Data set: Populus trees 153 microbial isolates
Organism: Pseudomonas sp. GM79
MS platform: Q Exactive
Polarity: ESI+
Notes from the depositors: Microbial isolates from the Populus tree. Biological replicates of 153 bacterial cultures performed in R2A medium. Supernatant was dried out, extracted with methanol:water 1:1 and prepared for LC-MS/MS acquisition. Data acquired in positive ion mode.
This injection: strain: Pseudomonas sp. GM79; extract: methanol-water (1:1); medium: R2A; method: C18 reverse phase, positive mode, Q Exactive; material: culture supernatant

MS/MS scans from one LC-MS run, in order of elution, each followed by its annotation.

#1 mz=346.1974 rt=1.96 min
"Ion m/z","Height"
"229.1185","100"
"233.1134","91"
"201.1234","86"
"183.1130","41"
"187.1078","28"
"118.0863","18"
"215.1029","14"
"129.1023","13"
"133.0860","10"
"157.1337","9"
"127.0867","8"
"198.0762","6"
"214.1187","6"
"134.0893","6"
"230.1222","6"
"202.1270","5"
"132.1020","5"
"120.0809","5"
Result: C15H28N3O6+; most likely C15H27N3O6 as [M+H]+. No structure assigned. Confidence 1.00.
Peak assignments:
m/z 118.0863 C5H12NO2+
m/z 127.0867 C6H11N2O+
m/z 132.1020 C6H14NO2+
m/z 133.0860 C6H13O3+
m/z 157.1337 C8H17N2O+
m/z 183.1130 C9H15N2O2+
m/z 187.1078 C8H15N2O3+
m/z 198.0762 C9H12NO4+
m/z 201.1234 C9H17N2O3+
m/z 214.1187 C9H16N3O3+
m/z 215.1029 C9H15N2O4+
m/z 229.1185 C10H17N2O4+
m/z 233.1134 C9H17N2O5+

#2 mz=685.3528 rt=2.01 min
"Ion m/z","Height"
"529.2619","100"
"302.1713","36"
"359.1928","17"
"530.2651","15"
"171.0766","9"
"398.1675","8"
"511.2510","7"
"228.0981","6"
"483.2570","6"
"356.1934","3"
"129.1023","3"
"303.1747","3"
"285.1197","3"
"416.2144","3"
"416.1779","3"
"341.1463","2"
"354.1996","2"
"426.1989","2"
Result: Unknown.

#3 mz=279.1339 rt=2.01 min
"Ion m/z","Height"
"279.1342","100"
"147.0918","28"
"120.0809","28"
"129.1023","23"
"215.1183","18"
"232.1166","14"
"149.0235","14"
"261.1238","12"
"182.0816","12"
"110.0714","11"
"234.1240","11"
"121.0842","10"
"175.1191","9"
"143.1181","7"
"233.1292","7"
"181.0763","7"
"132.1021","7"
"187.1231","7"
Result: Ion formula C14H19N2O4+; adduct and structure open. Possibly formed in the source. Confidence 0.96.
Peak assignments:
m/z 132.1021 C6H14NO2+
m/z 143.1181 C7H15N2O+
m/z 147.0918 C9H11N2+
m/z 149.0235 C8H5O3+
m/z 181.0763 C12H9N2+
m/z 182.0816 C9H12NO3+
m/z 187.1231 C12H15N2+
m/z 215.1183 C13H15N2O+
m/z 233.1292 C13H17N2O2+
m/z 261.1238 C14H17N2O3+
m/z 279.1342 C14H19N2O4+ (precursor)

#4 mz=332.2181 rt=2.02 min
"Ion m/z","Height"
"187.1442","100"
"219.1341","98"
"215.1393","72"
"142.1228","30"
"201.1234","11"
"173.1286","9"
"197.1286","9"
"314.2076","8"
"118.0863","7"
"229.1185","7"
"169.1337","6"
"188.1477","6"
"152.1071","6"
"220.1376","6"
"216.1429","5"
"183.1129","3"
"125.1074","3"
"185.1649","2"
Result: C15H30N3O5+; most likely C15H29N3O5 as [M+H]+. No structure assigned. Confidence 1.00.
Possible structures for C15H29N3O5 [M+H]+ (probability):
0.18 Leu-Thr-Val, CC(C)CC(N)C(=O)NC(C(=O)NC(C(=O)O)C(C)C)C(C)O
0.09 Ile-Thr-Val, CCC(C)C(N)C(=O)NC(C(=O)NC(C(=O)O)C(C)C)C(C)O
0.73 not listed
Peak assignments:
m/z 118.0863 C5H12NO2+
m/z 142.1228 C8H16NO+
m/z 152.1071 C9H14NO+
m/z 169.1337 C9H17N2O+
m/z 173.1286 C8H17N2O2+
m/z 187.1442 C9H19N2O2+
m/z 197.1286 C10H17N2O2+
m/z 201.1234 C9H17N2O3+
m/z 215.1393 C10H19N2O3+
m/z 219.1341 C9H19N2O4+
m/z 229.1185 C10H17N2O4+
m/z 314.2076 C15H28N3O4+

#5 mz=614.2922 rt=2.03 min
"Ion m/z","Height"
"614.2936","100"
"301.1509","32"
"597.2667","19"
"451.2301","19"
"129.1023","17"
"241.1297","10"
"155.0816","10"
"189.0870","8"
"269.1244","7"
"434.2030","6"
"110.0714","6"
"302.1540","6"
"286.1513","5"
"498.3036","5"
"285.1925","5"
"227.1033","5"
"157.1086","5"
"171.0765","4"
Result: C29H40N7O8+; most likely C29H39N7O8 as [M+H]+. No structure assigned. Confidence 0.94.
Possible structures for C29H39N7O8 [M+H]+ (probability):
0.16 N=C(N)NCCCC(N)C(=O)NC(CCC(=O)O)C(=O)NC(Cc1ccccc1)C(=O)NC(Cc1ccc(O)cc1)C(=O)O (in silico)
0.84 not listed
Peak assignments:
m/z 110.0714 C5H8N3+
m/z 155.0816 C7H11N2O2+
m/z 157.1086 C6H13N4O+
m/z 171.0765 C7H11N2O3+
m/z 189.0870 C7H13N2O4+
m/z 241.1297 C10H17N4O3+
m/z 269.1244 C11H17N4O4+
m/z 285.1925 C13H25N4O3+
m/z 286.1513 C11H20N5O4+
m/z 301.1509 C12H21N4O5+
m/z 434.2030 C20H28N5O6+
m/z 451.2301 C20H31N6O6+
m/z 597.2667 C29H37N6O8+
m/z 614.2936 C29H40N7O8+ (precursor)

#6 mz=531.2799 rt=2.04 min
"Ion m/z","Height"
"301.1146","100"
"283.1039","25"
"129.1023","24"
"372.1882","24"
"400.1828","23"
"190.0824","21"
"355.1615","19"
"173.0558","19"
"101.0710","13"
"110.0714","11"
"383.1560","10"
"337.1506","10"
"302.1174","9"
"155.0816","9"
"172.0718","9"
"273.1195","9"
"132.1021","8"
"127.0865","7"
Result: C22H39N6O9+; most likely C22H38N6O9 as [M+H]+. No structure assigned. Confidence 0.92.
Peak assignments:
m/z 101.0710 C4H9N2O+
m/z 110.0714 C5H8N3+
m/z 127.0865 C6H11N2O+
m/z 132.1021 C6H14NO2+
m/z 155.0816 C7H11N2O2+
m/z 172.0718 C6H10N3O3+
m/z 173.0558 C6H9N2O4+
m/z 190.0824 C6H12N3O4+
m/z 273.1195 C10H17N4O5+
m/z 283.1039 C11H15N4O5+
m/z 301.1146 C11H17N4O6+
m/z 355.1615 C15H23N4O6+
m/z 372.1882 C15H26N5O6+
m/z 383.1560 C16H23N4O7+
m/z 400.1828 C16H26N5O7+

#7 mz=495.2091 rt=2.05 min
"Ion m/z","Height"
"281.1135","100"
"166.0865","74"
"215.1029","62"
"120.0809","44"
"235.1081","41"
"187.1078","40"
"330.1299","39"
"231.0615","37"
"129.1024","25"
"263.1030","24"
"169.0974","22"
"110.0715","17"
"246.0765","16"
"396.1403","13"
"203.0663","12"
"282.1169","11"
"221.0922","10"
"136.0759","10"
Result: C22H31N4O9+; most likely C22H30N4O9 as [M+H]+. No structure assigned. Class: Polypeptides. Confidence 1.00.
Possible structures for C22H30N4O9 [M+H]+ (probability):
0.16 CC(C)C(N)C(=O)NC(CC(=O)O)C(=O)NC(CC(=O)O)C(=O)NC(Cc1ccccc1)C(=O)O (in silico)
0.84 not listed
Peak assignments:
m/z 110.0715 C5H8N3+
m/z 136.0759 C8H10NO+
m/z 166.0865 C9H12NO2+
m/z 169.0974 C8H13N2O2+
m/z 187.1078 C8H15N2O3+
m/z 203.0663 C7H11N2O5+
m/z 215.1029 C9H15N2O4+
m/z 221.0922 C11H13N2O3+
m/z 231.0615 C8H11N2O6+
m/z 235.1081 C12H15N2O3+
m/z 246.0765 C13H12NO4+
m/z 263.1030 C13H15N2O4+
m/z 281.1135 C13H17N2O5+
m/z 330.1299 C13H20N3O7+
m/z 396.1403 C17H22N3O8+

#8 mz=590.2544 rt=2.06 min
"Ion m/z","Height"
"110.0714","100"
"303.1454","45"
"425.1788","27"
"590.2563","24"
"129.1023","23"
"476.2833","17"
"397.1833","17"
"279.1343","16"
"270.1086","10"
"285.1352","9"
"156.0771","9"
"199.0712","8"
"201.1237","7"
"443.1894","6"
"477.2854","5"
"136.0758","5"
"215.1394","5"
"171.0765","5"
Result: C26H36N7O9+; most likely C26H35N7O9 as [M+H]+. No structure assigned. Confidence 0.98.
Possible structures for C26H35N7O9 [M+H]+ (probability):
0.21 CC(NC(=O)C(CO)NC(=O)C(N)CCC(=O)O)C(=O)NC(Cc1cnc[nH]1)C(=O)NC(Cc1ccccc1)C(=O)O (in silico)
0.79 not listed
Peak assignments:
m/z 110.0714 C5H8N3+
m/z 136.0758 C8H10NO+
m/z 156.0771 C6H10N3O2+
m/z 171.0765 C7H11N2O3+
m/z 199.0712 C8H11N2O4+
m/z 201.1237 C9H17N2O3+
m/z 215.1394 C10H19N2O3+
m/z 270.1086 C11H16N3O5+
m/z 279.1343 C14H19N2O4+
m/z 285.1352 C15H17N4O2+
m/z 303.1454 C15H19N4O3+
m/z 397.1833 C16H25N6O6+
m/z 425.1788 C17H25N6O7+
m/z 443.1894 C17H27N6O8+
m/z 590.2563 C26H36N7O9+ (precursor)

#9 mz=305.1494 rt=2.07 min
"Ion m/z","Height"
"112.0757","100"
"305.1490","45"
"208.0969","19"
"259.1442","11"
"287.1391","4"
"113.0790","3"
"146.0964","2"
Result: C16H21N2O4+; most likely C16H20N2O4 as [M+H]+. No structure assigned. Class: Carboxylic acids and derivatives. Confidence 0.97.
Possible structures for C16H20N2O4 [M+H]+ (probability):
0.23 CC(=O)N1CCCC1C(=O)NC(Cc1ccccc1)C(=O)O
0.04 CC(=O)NC(Cc1ccccc1)C(=O)N1CCCC1C(=O)O
0.73 not listed
Peak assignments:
m/z 112.0757 C6H10NO+
m/z 208.0969 C11H14NO3+
m/z 259.1442 C15H19N2O2+
m/z 305.1490 C16H21N2O4+ (precursor)

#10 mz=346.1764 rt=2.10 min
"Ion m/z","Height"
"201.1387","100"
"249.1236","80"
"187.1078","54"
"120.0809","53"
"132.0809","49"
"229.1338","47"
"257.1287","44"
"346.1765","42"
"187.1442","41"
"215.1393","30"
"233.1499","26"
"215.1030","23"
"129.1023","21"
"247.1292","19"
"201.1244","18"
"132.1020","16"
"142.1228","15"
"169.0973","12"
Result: Ion formula C18H24N3O4+; adduct and structure open. Another ion of the same compound would help confirm this. Confidence 0.96.
Peak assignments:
m/z 132.0809 C9H10N+
m/z 132.1020 C6H14NO2+
m/z 142.1228 C8H16NO+
m/z 169.0973 C8H13N2O2+
m/z 187.1078 C8H15N2O3+
m/z 187.1442 C9H19N2O2+
m/z 201.1244 C9H17N2O3+
m/z 201.1387 C13H17N2+
m/z 215.1030 C9H15N2O4+
m/z 215.1393 C10H19N2O3+
m/z 229.1338 C14H17N2O+
m/z 249.1236 C13H17N2O3+
m/z 257.1287 C15H17N2O2+
m/z 346.1765 C18H24N3O4+ (precursor)

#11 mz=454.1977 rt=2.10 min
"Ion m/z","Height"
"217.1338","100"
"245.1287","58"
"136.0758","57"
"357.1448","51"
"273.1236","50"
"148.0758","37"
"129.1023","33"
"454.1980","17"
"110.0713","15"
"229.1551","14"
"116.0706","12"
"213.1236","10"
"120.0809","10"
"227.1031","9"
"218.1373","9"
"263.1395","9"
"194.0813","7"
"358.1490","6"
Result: C24H28N3O6+; most likely C24H27N3O6 as [M+H]+. No structure assigned. Confidence 0.96.
Peak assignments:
m/z 110.0713 C5H8N3+
m/z 116.0706 C5H10NO2+
m/z 136.0758 C8H10NO+
m/z 148.0758 C9H10NO+
m/z 194.0813 C10H12NO3+
m/z 213.1236 C10H17N2O3+
m/z 217.1338 C13H17N2O+
m/z 227.1031 C10H15N2O4+
m/z 229.1551 C11H21N2O3+
m/z 245.1287 C14H17N2O2+
m/z 263.1395 C14H19N2O3+
m/z 273.1236 C15H17N2O3+
m/z 357.1448 C19H21N2O5+
m/z 454.1980 C24H28N3O6+ (precursor)

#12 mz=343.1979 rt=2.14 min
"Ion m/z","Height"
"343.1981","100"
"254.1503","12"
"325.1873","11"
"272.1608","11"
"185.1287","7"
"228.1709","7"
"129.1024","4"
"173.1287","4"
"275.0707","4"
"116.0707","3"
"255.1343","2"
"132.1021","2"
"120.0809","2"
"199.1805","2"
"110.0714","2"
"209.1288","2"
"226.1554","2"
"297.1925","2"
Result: Best ion formula, uncertain: C15H27N4O5+. Confidence 0.81.
Peak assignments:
m/z 110.0714 C5H8N3+
m/z 116.0707 C5H10NO2+
m/z 132.1021 C6H14NO2+
m/z 173.1287 C8H17N2O2+
m/z 185.1287 C9H17N2O2+
m/z 199.1805 C11H23N2O+
m/z 209.1288 C11H17N2O2+
m/z 226.1554 C11H20N3O2+
m/z 228.1709 C11H22N3O2+
m/z 254.1503 C12H20N3O3+
m/z 255.1343 C12H19N2O4+
m/z 272.1608 C12H22N3O4+
m/z 297.1925 C14H25N4O3+
m/z 325.1873 C15H25N4O4+
m/z 343.1981 C15H27N4O5+ (precursor)

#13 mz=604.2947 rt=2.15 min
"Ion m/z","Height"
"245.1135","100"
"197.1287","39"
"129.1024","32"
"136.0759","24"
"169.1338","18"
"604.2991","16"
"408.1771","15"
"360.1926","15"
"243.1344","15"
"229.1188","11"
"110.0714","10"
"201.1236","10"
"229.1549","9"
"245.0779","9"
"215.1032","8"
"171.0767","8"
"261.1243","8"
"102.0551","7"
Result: C29H42N5O9+; most likely C29H41N5O9 as [M+H]+. No structure assigned. Confidence 0.94.
Possible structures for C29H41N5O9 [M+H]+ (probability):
0.22 CC(C)C(N)C(=O)N1CCCC1C(=O)NC(Cc1ccc(O)cc1)C(=O)N1CCCC1C(=O)NC(CCC(=O)O)C(=O)O (in silico)
0.78 not listed
Peak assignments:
m/z 102.0551 C4H8NO2+
m/z 110.0714 C5H8N3+
m/z 136.0759 C8H10NO+
m/z 169.1338 C9H17N2O+
m/z 171.0767 C7H11N2O3+
m/z 197.1287 C10H17N2O2+
m/z 201.1236 C9H17N2O3+
m/z 215.1032 C9H15N2O4+
m/z 229.1188 C10H17N2O4+
m/z 229.1549 C11H21N2O3+
m/z 243.1344 C11H19N2O4+
m/z 245.0779 C9H13N2O6+
m/z 245.1135 C10H17N2O5+
m/z 261.1243 C14H17N2O3+
m/z 360.1926 C19H26N3O4+
m/z 408.1771 C19H26N3O7+
m/z 604.2991 C29H42N5O9+ (precursor)

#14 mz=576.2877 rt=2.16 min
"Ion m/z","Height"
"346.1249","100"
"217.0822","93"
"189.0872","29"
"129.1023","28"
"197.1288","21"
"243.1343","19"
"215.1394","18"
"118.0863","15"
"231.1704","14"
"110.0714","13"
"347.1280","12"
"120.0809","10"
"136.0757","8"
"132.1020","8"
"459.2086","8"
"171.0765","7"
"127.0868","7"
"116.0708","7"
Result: C24H42N5O11+; most likely C24H41N5O11 as [M+H]+. No structure assigned. Confidence 0.97.
Peak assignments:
m/z 110.0714 C5H8N3+
m/z 116.0708 C5H10NO2+
m/z 118.0863 C5H12NO2+
m/z 127.0868 C6H11N2O+
m/z 132.1020 C6H14NO2+
m/z 136.0757 C8H10NO+
m/z 171.0765 C7H11N2O3+
m/z 189.0872 C7H13N2O4+
m/z 197.1288 C10H17N2O2+
m/z 215.1394 C10H19N2O3+
m/z 217.0822 C8H13N2O5+
m/z 231.1704 C11H23N2O3+
m/z 243.1343 C11H19N2O4+
m/z 346.1249 C13H20N3O8+
m/z 459.2086 C19H31N4O9+

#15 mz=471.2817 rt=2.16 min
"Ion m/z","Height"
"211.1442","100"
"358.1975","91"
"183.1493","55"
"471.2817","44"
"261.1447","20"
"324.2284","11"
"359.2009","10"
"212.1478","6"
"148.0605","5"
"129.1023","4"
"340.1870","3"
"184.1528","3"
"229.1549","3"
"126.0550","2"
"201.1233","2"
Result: C22H39N4O7+; most likely C22H38N4O7 as [M+H]+. No structure assigned. Confidence 1.00.
Peak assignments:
m/z 148.0605 C5H10NO4+
m/z 183.1493 C10H19N2O+
m/z 211.1442 C11H19N2O2+
m/z 261.1447 C11H21N2O5+
m/z 324.2284 C17H30N3O3+
m/z 358.1975 C16H28N3O6+
m/z 471.2817 C22H39N4O7+ (precursor)

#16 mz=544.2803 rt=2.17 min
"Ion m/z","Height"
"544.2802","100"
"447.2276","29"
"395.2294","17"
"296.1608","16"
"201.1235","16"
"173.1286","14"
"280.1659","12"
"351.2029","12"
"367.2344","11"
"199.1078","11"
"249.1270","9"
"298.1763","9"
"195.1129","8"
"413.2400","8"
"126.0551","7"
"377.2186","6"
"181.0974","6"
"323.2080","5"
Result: C24H42N5O7S+; most likely C24H41N5O7S as [M+H]+. No structure assigned. Confidence 1.00.
Possible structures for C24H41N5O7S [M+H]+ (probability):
0.17 CSCCC(NC(=O)C(NC(=O)C(NC(=O)C1CCCN1C(=O)C1CCCN1)C(C)O)C(C)C)C(=O)O (in silico)
0.83 not listed
Peak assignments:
m/z 126.0551 C6H8NO2+
m/z 173.1286 C8H17N2O2+
m/z 181.0974 C9H13N2O2+
m/z 195.1129 C10H15N2O2+
m/z 199.1078 C9H15N2O3+
m/z 201.1235 C9H17N2O3+
m/z 280.1659 C14H22N3O3+
m/z 296.1608 C14H22N3O4+
m/z 298.1763 C14H24N3O4+
m/z 323.2080 C16H27N4O3+
m/z 351.2029 C17H27N4O4+
m/z 367.2344 C18H31N4O4+
m/z 377.2186 C19H29N4O4+
m/z 395.2294 C19H31N4O5+
m/z 413.2400 C19H33N4O6+
m/z 447.2276 C19H35N4O6S+
m/z 544.2802 C24H42N5O7S+ (precursor)

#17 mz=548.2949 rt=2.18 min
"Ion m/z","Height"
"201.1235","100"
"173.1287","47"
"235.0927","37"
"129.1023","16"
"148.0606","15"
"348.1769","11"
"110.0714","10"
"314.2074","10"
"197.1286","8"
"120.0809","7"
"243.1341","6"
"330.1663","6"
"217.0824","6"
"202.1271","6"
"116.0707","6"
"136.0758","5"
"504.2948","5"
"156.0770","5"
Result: C23H42N5O10+; most likely C23H41N5O10 as [M+H]+. No structure assigned. Confidence 1.00.
Peak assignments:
m/z 110.0714 C5H8N3+
m/z 116.0707 C5H10NO2+
m/z 136.0758 C8H10NO+
m/z 148.0606 C5H10NO4+
m/z 156.0770 C6H10N3O2+
m/z 173.1287 C8H17N2O2+
m/z 197.1286 C10H17N2O2+
m/z 201.1235 C9H17N2O3+
m/z 217.0824 C8H13N2O5+
m/z 235.0927 C8H15N2O6+
m/z 243.1341 C11H19N2O4+
m/z 314.2074 C15H28N3O4+
m/z 330.1663 C14H24N3O6+
m/z 348.1769 C14H26N3O7+

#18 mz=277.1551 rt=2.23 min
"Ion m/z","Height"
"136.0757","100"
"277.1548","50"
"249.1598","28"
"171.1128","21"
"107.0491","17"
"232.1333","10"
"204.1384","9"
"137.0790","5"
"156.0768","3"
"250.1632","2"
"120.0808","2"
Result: Ion formula C15H21N2O3+; adduct and structure open. Confidence 1.00.
Peak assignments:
m/z 107.0491 C7H7O+
m/z 136.0757 C8H10NO+
m/z 171.1128 C8H15N2O2+
m/z 204.1384 C13H18NO+
m/z 232.1333 C14H18NO2+
m/z 249.1598 C14H21N2O2+
m/z 277.1548 C15H21N2O3+ (precursor)

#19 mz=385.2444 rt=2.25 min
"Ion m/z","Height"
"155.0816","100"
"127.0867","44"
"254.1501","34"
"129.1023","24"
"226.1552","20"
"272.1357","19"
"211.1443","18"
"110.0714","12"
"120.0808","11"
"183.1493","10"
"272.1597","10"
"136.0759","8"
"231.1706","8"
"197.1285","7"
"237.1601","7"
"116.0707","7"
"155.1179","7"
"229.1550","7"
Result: Ion formula C18H33N4O5+; adduct and structure open. Possibly formed in the source. Confidence 1.00.
Peak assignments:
m/z 110.0714 C5H8N3+
m/z 116.0707 C5H10NO2+
m/z 127.0867 C6H11N2O+
m/z 136.0759 C8H10NO+
m/z 155.0816 C7H11N2O2+
m/z 155.1179 C8H15N2O+
m/z 183.1493 C10H19N2O+
m/z 197.1285 C10H17N2O2+
m/z 211.1443 C11H19N2O2+
m/z 226.1552 C11H20N3O2+
m/z 229.1550 C11H21N2O3+
m/z 231.1706 C11H23N2O3+
m/z 237.1601 C13H21N2O2+
m/z 254.1501 C12H20N3O3+

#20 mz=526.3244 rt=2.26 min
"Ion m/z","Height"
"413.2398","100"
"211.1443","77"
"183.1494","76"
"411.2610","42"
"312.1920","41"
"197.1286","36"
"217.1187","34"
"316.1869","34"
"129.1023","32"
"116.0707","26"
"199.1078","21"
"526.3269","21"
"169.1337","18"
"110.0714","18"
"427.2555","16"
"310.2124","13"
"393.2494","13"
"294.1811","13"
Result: C25H44N5O7+; most likely C25H43N5O7 as [M+H]+. No structure assigned. Confidence 1.00.
Peak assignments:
m/z 110.0714 C5H8N3+
m/z 116.0707 C5H10NO2+
m/z 169.1337 C9H17N2O+
m/z 183.1494 C10H19N2O+
m/z 197.1286 C10H17N2O2+
m/z 199.1078 C9H15N2O3+
m/z 211.1443 C11H19N2O2+
m/z 217.1187 C9H17N2O4+
m/z 294.1811 C15H24N3O3+
m/z 310.2124 C16H28N3O3+
m/z 312.1920 C15H26N3O4+
m/z 316.1869 C14H26N3O5+
m/z 393.2494 C20H33N4O4+
m/z 411.2610 C20H35N4O5+
m/z 413.2398 C19H33N4O6+
m/z 427.2555 C20H35N4O6+
m/z 526.3269 C25H44N5O7+ (precursor)
